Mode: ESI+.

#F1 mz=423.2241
101.071 1
103.054 1
120.081 100 C8H10N+
121.084 5
130.050 16 C5H8NO3+
130.086 4 C6H12NO2+
147.077 50 C5H11N2O3+
148.080 2
158.081 2
246.145 3
249.160 6 C14H21N2O2+
277.155 7 C15H21N2O3+
406.197 1
423.224 14 C20H31N4O6+ (precursor)
Result: C20H31N4O6+; most likely C20H30N4O6 as [M+H]+. No structure assigned. Estimated probability 1.00. It comes off at 2.0 min.

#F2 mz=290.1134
101.071 5 C4H9N2O+
129.066 59 C5H9N2O2+
129.102 6
130.050 13 C5H8NO3+
130.069 2
130.086 1
144.044 100 C9H6NO+
145.048 5
147.076 40 C5H11N2O3+
147.113 2
148.080 1
271.202 1
Result: C14H16N3O4+; most likely C14H15N3O4 as [M+H]+. No structure assigned. Class: Carboxylic acids and derivatives. Estimated probability 0.99. It comes off at 2.1 min.
Candidates for C14H15N3O4 [M+H]+, with the chance of each: 0.15 5-amino-2-(1H-indole-3-carbonylamino)-5-oxopentanoic acid, NC(=O)CCC(NC(=O)c1c[nH]c2ccccc12)C(=O)O (in silico); 0.85 not listed

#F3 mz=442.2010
103.054 1
120.081 100 C8H10N+
121.084 4
130.086 4
149.027 2
158.081 2
166.053 68 C5H12NO3S+
167.057 2
201.124 1
213.123 6 C10H17N2O3+
214.127 1
249.160 7 C14H21N2O2+
259.130 2
261.160 1
265.122 4
277.155 10 C15H21N2O3+
305.117 2
323.127 2
378.203 11 C19H28N3O5+ loss of CH4OS
379.206 1
442.201 29 C20H32N3O6S+ (precursor)
Result: C20H32N3O6S+; most likely C20H31N3O6S as [M+H]+. No structure assigned. Class: Peptidomimetics. Estimated probability 0.99. It comes off at 2.2 min.
Candidates for C20H31N3O6S [M+H]+, with the chance of each: 0.12 CC(C)C(NC(=O)C(O)C(N)Cc1ccccc1)C(=O)NC(CCS(C)=O)C(=O)O (in silico); 0.88 not listed

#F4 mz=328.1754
107.049 8 C7H7O+
109.101 4
111.081 4 C7H11O+
121.029 16 C7H5O2+
121.065 5 C8H9O+
137.096 16 C9H13O+
138.055 6 C7H8NO2+
152.071 10 C8H10NO2+
154.086 4 C8H12NO2+
155.107 6 C9H15O2+
156.066 100 C7H10NO3+
157.069 4
163.039 4
180.066 10 C9H10NO3+
181.050 9 C9H9O4+
195.065 28 C10H11O4+
198.076 52 C9H12NO4+
215.107 4
257.117 4
261.076 5
274.144 6 C16H20NO3+ loss of 3 H2O
278.103 10
279.087 6
280.155 18 C15H22NO4+ loss of CH4O2
292.155 13 C16H22NO4+ loss of 2 H2O
293.102 13
310.165 24 C16H24NO5+ loss of H2O
311.114 4
Result: Ion formula C16H26NO6+; adduct and structure open. Estimated probability 0.98. It comes off at 2.2 min.

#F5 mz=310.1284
121.065 3
137.060 1
153.055 2
155.070 3 C8H11O3+
181.050 1
191.070 1
195.065 5 C10H11O4+
198.076 2
218.081 3
219.065 1
231.102 3
233.081 6 C13H13O4+ loss of C2H7NO2
236.092 6 C12H14NO4+ loss of C3H6O2
237.076 1
246.113 2
247.097 2
248.092 6 C13H14NO4+ loss of C2H6O2
251.091 2
254.102 2
274.107 40 C15H16NO4+ loss of 2 H2O
275.091 15 C15H15O5+ loss of H2O + NH3
275.110 3
276.095 1
292.118 80 C15H18NO5+ loss of H2O
293.102 32 C15H17O6+ loss of NH3
293.121 7
294.105 3
310.129 100 C15H20NO6+ (precursor)
Result: C15H20NO6+; most likely C15H19NO6 as [M+H]+. No structure assigned. Estimated probability 0.98. It comes off at 2.2 min.

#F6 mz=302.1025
107.049 38 C7H7O+
108.052 1
122.060 17 C7H8NO+
123.044 9 C7H7O2+
151.039 67 C8H7O3+
152.043 3
152.071 100 C8H10NO2+
153.074 4
162.055 1
168.066 1
256.097 3
Result: C16H16NO5+; most likely C16H15NO5 as [M+H]+. No structure assigned. Estimated probability 0.99. It comes off at 2.3 min.
Candidates for C16H15NO5 [M+H]+, with the chance of each: 0.19 O=C(Cc1ccc(O)cc1)NC(C(=O)O)c1ccc(O)cc1 (in silico); 0.81 not listed

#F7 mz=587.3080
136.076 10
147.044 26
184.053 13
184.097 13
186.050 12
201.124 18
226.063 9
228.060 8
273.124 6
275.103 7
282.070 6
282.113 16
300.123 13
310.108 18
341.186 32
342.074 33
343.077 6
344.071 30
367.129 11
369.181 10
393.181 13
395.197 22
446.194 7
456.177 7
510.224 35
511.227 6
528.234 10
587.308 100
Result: Unassigned. It comes off at 2.3 min.

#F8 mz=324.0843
109.028 10 C6H5O2+
109.065 11 C7H9O+
116.071 12 C5H10NO2+
120.081 48 C8H10N+
127.039 11 C6H7O3+
145.026 34 C7H6NaO2+
153.055 8 C8H9O3+
160.061 14 C6H10NO4+
169.086 11
173.021 100 C8H6NaO3+
174.053 72 C8H9NNaO2+
175.037 17 C8H8NaO3+
180.066 8 C9H10NO3+
191.031 9 C8H8NaO4+
191.082 16
198.076 19 C9H12NO4+
224.103 26
248.128 11
249.112 11
259.108 8
260.129 10
260.150 10
261.112 8
288.123 10
303.142 11
306.134 21
307.130 9
324.085 78 C16H15NNaO5+ (precursor)
Result: C16H15NNaO5+; most likely C16H15NO5 as [M+Na]+. No structure assigned. Class: Carboxylic acids and derivatives. Another ion of the same compound would help confirm this. Estimated probability 0.92. It comes off at 2.3 min.

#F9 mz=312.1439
107.049 5 C7H7O+
109.065 11 C7H9O+
121.029 9 C7H5O2+
129.066 7
130.050 6 C5H8NO3+
137.060 6 C8H9O2+
147.076 7
149.096 8 C10H13O+
152.071 13 C8H10NO2+
167.107 5 C10H15O2+
180.066 7 C9H10NO3+
181.050 5 C9H9O4+
189.091 7 C12H13O2+
198.076 38 C9H12NO4+
217.086 9 C13H13O3+ loss of C2H9NO3
220.134 15 C13H18NO2+ loss of C2H4O4
231.102 8 C14H15O3+ loss of CH7NO3
248.128 16 C14H18NO3+ loss of CH2O2 + H2O
249.112 6 C14H17O4+ loss of CH5NO2
258.113 84 C15H16NO3+ loss of 3 H2O
259.097 46 C15H15O4+ loss of 2 H2O + NH3
259.116 6
276.123 100 C15H18NO4+ loss of 2 H2O
277.108 42 C15H17O5+ loss of H2O + NH3
277.127 9
294.134 16 C15H20NO5+ loss of H2O
295.118 6 C15H19O6+ loss of NH3
312.145 10 C15H22NO6+ (precursor)
Result: Ion formula C15H22NO6+; adduct and structure open. Estimated probability 1.00. It comes off at 2.3 min.

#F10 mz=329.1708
102.092 4
109.065 4 C7H9O+
116.071 8 C5H10NO2+
121.065 4
152.071 4 C8H10NO2+
154.086 7 C8H12NO2+
156.066 5 C7H10NO3+
173.092 7 C7H13N2O3+
198.076 19 C9H12NO4+
200.092 7 C9H14NO4+
217.086 4
231.102 5 C14H15O3+ loss of CH10N2O3
248.128 10 C14H18NO3+ loss of CH7NO3
249.112 6 C14H17O4+ loss of CH8N2O2
250.144 4
258.113 30 C15H16NO3+ loss of H9NO3
259.097 19
275.092 6
276.123 100 C15H18NO4+ loss of 2 H2O + NH3
277.107 33
277.126 10
293.102 26
294.134 37 C15H20NO5+ loss of H2O + NH3
295.118 4
295.138 4
311.114 6
312.145 51 C15H22NO6+ loss of NH3
313.148 5
Result: C15H25N2O6+; most likely C15H21NO6 as [M+NH4]+. No structure assigned. Estimated probability 0.98. It comes off at 2.4 min.

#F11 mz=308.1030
107.049 1 C7H7O+
120.081 1
122.060 1 C7H8NO+
130.050 2 C5H8NO3+
130.065 1
159.092 2
161.060 1 C10H9O2+
180.065 1 C9H10NO3+
180.102 1
188.071 1 C11H10NO2+
216.102 1
219.092 1 C15H11N2+ loss of C2H3NO3
222.092 4 C15H12NO+ loss of C2H2N2O2
224.102 1
235.099 1 C16H13NO+•
236.107 13 C16H14NO+ loss of CN2O2
247.087 6 C16H11N2O+ loss of CH3NO2
262.096 1
262.110 1
264.113 1 C16H14N3O+ loss of CO2
278.139 1
308.103 100 C17H14N3O3+ (precursor)
Result: C17H14N3O3+; most likely C17H13N3O3 as [M+H]+. No structure assigned. Estimated probability 0.77. It comes off at 2.4 min.

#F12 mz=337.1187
107.049 7 C7H7O+
159.092 21 C10H11N2+
162.055 4 C9H8NO2+
169.076 4
171.092 9 C11H11N2+
182.060 6 C12H8NO+
183.113 4
188.071 5 C11H10NO2+
191.034 16 C10H7O4+
199.087 6 C12H11N2O+
203.082 8 C11H11N2O2+
215.081 7 C12H11N2O2+
222.092 39 C15H12NO+
224.102 8
225.066 5 C13H9N2O2+
233.045 10
235.099 11 C16H13NO+•
236.107 100 C16H14NO+
237.111 9
243.077 25 C13H11N2O3+ loss of C6H6O
264.102 5 C17H14NO2+ loss of C2H3NO2
265.134 5 C17H17N2O+ loss of C2O3
274.071 10
292.082 6
309.124 51 C18H17N2O3+ loss of CO
310.127 5
320.077 9
337.119 19 C19H17N2O4+ (precursor)
Result: C19H17N2O4+; most likely C19H16N2O4 as [M+H]+. No structure assigned. Estimated probability 0.94. It comes off at 2.4 min.

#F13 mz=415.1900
121.065 10 C8H9O+
122.027 42 C3H8NO2S+
127.058 10 C7H11S+
132.011 58 C4H6NO2S+
138.055 5 C7H8NO2+
140.071 27 C7H10NO2+
154.086 5 C8H12NO2+
174.058 7 C7H12NO2S+
182.081 41 C9H12NO3+
186.058 9 C8H12NO2S+
200.092 39 C9H14NO4+
212.128 5 C11H18NO3+
216.105 4
248.165 6 C15H22NO2+
250.144 25 C14H20NO3+
258.149 15 C16H20NO2+
259.133 5 C16H19O3+
264.160 6 C15H22NO3+
276.160 54 C16H22NO3+
277.163 5
285.090 4
294.170 5 C16H24NO4+
308.131 5 C16H22NO3S+
351.174 8 C18H27N2O3S+ loss of CH2O2 + H2O
379.169 7 C19H27N2O4S+ loss of 2 H2O
397.180 100 C19H29N2O5S+ loss of H2O
398.183 12
415.190 20 C19H31N2O6S+ (precursor)
Result: C19H31N2O6S+; most likely C19H30N2O6S as [M+H]+. No structure assigned. Estimated probability 0.99. It comes off at 2.5 min.

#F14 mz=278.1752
105.070 17 C8H9+
107.086 10 C8H11+
109.101 8 C8H13+
119.086 43 C9H11+
120.081 38 C8H10N+
133.065 24 C9H9O+
135.081 16 C9H11O+
136.076 11 C8H10NO+
140.071 8 C7H10NO2+
157.101 15 C12H13+
159.117 14 C12H15+
171.117 17 C13H15+
173.133 27 C13H17+
177.091 11 C11H13O2+
183.117 59 C14H15+ loss of C2H9NO3
194.118 17 C11H16NO2+ loss of C5H8O
197.133 33 C15H17+ loss of CH7NO3
199.112 25 C14H15O+ loss of C2H9NO2
201.128 37 C14H17O+ loss of C2H7NO2
215.143 15 C15H19O+ loss of CH5NO2
219.102 20 C13H15O3+ loss of C3H9N
225.128 13 C16H17O+ loss of 2 H2O + NH3
232.170 15 C15H22NO+ loss of CH2O2
242.154 17 C16H20NO+ loss of 2 H2O
243.138 30 C16H19O2+ loss of H2O + NH3
260.165 100 C16H22NO2+ loss of H2O
261.168 11
278.175 38 C16H24NO3+ (precursor)
Result: C16H24NO3+; most likely C16H23NO3 as [M+H]+. No structure assigned. Estimated probability 0.83. It comes off at 2.5 min.

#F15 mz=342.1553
121.028 2
153.055 3
169.086 3
170.081 3
189.091 3
205.086 2
219.065 4
231.102 2
233.081 10 C13H13O4+
247.097 6 C14H15O4+ loss of C2H9NO3
251.092 6 C13H15O5+ loss of C3H9NO2
265.107 2
274.108 24 C15H16NO4+ loss of CH8O3
275.092 57 C15H15O5+ loss of CH9NO2
276.095 4
279.123 6 C15H19O5+ loss of CH5NO2
289.107 7 C16H17O5+ loss of 2 H2O + NH3
292.118 92 C15H18NO5+ loss of CH6O2
293.102 52 C15H17O6+ loss of CH7NO
293.121 7
294.105 5
307.118 100 C16H19O6+ loss of H2O + NH3
308.121 9
310.129 26 C15H20NO6+ loss of CH4O
324.144 9 C16H22NO6+ loss of H2O
325.129 47 C16H21O7+ loss of NH3
326.132 5
342.156 4 C16H24NO7+ (precursor)
Result: Ion formula C16H24NO7+; adduct and structure open. Estimated probability 0.99. It comes off at 2.5 min.

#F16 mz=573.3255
100.039 3
102.091 2
140.071 6 C7H10NO2+
154.086 3
155.082 10 C7H11N2O2+
156.066 1
165.103 4
166.086 5 C9H12NO2+
168.102 1
173.092 100 C7H13N2O3+
174.096 4
183.113 6 C9H15N2O2+
201.124 48 C9H17N2O3+
202.127 3
219.134 2
235.120 2
255.098 3
273.109 1
283.129 6
301.140 3
319.235 1
355.199 2
373.209 29 C16H29N4O6+
374.212 3
401.240 25 C18H33N4O6+
402.243 4
446.195 2
573.324 25 C25H45N6O9+ (precursor)
Result: C25H45N6O9+; most likely C25H44N6O9 as [M+H]+. No structure assigned. Class: Macrolactams. Estimated probability 0.99. It comes off at 2.6 min.
Candidates for C25H44N6O9 [M+H]+, with the chance of each: 0.18 O=C1CCC(=O)N(O)CCCCCNC(=O)CCC(=O)N(O)CCCCNC(=O)CCC(=O)N(O)CCCCN1; 0.07 O=C1CCC(=O)N(O)CCCCCNC(=O)CCC(=O)N(O)CCCNC(=O)CCC(=O)N(O)CCCCCN1 (in silico); 0.75 not listed

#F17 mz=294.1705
120.081 4
121.065 13 C8H9O+
123.044 4 C7H7O2+
137.060 4
138.055 16 C7H8NO2+
140.071 100 C7H10NO2+
141.055 11 C7H9O3+
141.074 4
154.086 15 C8H12NO2+
164.071 6 C9H10NO2+
165.055 5 C9H9O3+
171.117 6 C13H15+
182.081 72 C9H12NO3+
183.065 4 C9H11O4+
183.085 4
199.112 6 C14H15O+ loss of C2H9NO3
200.092 37 C9H14NO4+ loss of C7H10
213.128 3
217.123 5 C14H17O2+ loss of C2H7NO2
230.154 4
231.138 5 C15H19O2+ loss of CH5NO2
232.133 4
241.122 4 C16H17O2+ loss of 2 H2O + NH3
248.165 14 C15H22NO2+ loss of CH2O2
250.144 17 C14H20NO3+ loss of C2H4O
258.149 15 C16H20NO2+ loss of 2 H2O
259.133 4 C16H19O3+ loss of H2O + NH3
276.160 23 C16H22NO3+ loss of H2O
Result: Ion formula C16H24NO4+; adduct and structure open. Estimated probability 1.00. It comes off at 2.7 min.

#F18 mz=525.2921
102.091 7 C5H12NO+
111.008 2
120.081 100 C8H10N+
121.084 4
130.065 12 C9H8N+
130.086 3
158.082 2
160.076 3
175.072 5 C6H11N2O4+
213.124 4
214.108 6 C10H16NO4+
226.087 2
231.134 20 C10H19N2O4+
249.145 38 C10H21N2O5+
249.160 6 C14H21N2O2+
250.148 2
259.144 3
270.076 2
277.155 14 C15H21N2O3+
287.160 4
360.229 2
388.205 5
392.161 2
406.234 12 C21H32N3O5+
407.238 2
489.271 3
507.282 4 C25H39N4O7+ loss of H2O
525.293 15 C25H41N4O8+ (precursor)
Result: C25H41N4O8+; most likely C25H40N4O8 as [M+H]+. No structure assigned. Estimated probability 1.00. It comes off at 2.7 min.

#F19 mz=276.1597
100.112 14 C6H14N+
121.065 28 C8H9O+
123.044 5 C7H7O2+
132.011 7
137.060 8 C8H9O2+
138.055 17 C7H8NO2+
140.071 100 C7H10NO2+
141.055 10 C7H9O3+
154.086 16 C8H12NO2+
164.071 7 C9H10NO2+
165.055 5 C9H9O3+
171.117 9 C13H15+
173.096 5 C12H13O+
182.081 87 C9H12NO3+ loss of C7H10
183.065 5
199.112 11 C14H15O+ loss of C2H7NO2
200.092 44
217.086 19 C13H13O3+ loss of C3H9N
217.123 11 C14H17O2+ loss of C2H5NO
230.154 7 C15H20NO+ loss of CH2O2
231.138 7 C15H19O2+ loss of CH3NO
241.122 8 C16H17O2+ loss of H2O + NH3
248.165 24 C15H22NO2+ loss of CO
258.113 35
258.149 35 C16H20NO2+ loss of H2O
259.097 32
259.133 12 C16H19O3+ loss of NH3
276.160 77 C16H22NO3+ (precursor)
Result: Ion formula C16H22NO3+; adduct and structure open. Estimated probability 0.99. It comes off at 2.7 min.

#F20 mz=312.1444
107.049 7 C7H7O+
113.060 12 C6H9O2+
121.028 15 C7H5O2+
137.060 9 C8H9O2+
140.071 7 C7H10NO2+
152.071 11 C8H10NO2+
154.086 13 C8H12NO2+
165.055 18 C9H9O3+
173.096 10 C12H13O+
180.066 14 C9H10NO3+
181.050 8 C9H9O4+
189.091 14 C12H13O2+
198.076 74 C9H12NO4+
212.107 7 C14H14NO+
213.091 6 C14H13O2+ loss of CH9NO4
217.086 50 C13H13O3+ loss of C2H9NO3
230.118 12 C14H16NO2+ loss of CH6O4
231.102 17 C14H15O3+ loss of CH7NO3
248.128 19 C14H18NO3+ loss of CH2O2 + H2O
249.112 8 C14H17O4+ loss of CH5NO2
258.113 94 C15H16NO3+ loss of 3 H2O
259.097 100 C15H15O4+ loss of 2 H2O + NH3
260.100 10
276.123 77 C15H18NO4+ loss of 2 H2O
277.107 20 C15H17O5+ loss of H2O + NH3
277.126 7
294.134 13 C15H20NO5+ loss of H2O
295.118 12 C15H19O6+ loss of NH3
Result: Ion formula C15H22NO6+; adduct and structure open. Estimated probability 1.00. It comes off at 2.7 min.

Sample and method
Organism or sample type: Streptomyces sp.
Acquired on: Q Exactive
Run details: method: C18 reversed phase, positive mode DDA, Q Exactive; material: culture extract; time: 14 days; medium: ISP-2 agar; extract: methanol
Study: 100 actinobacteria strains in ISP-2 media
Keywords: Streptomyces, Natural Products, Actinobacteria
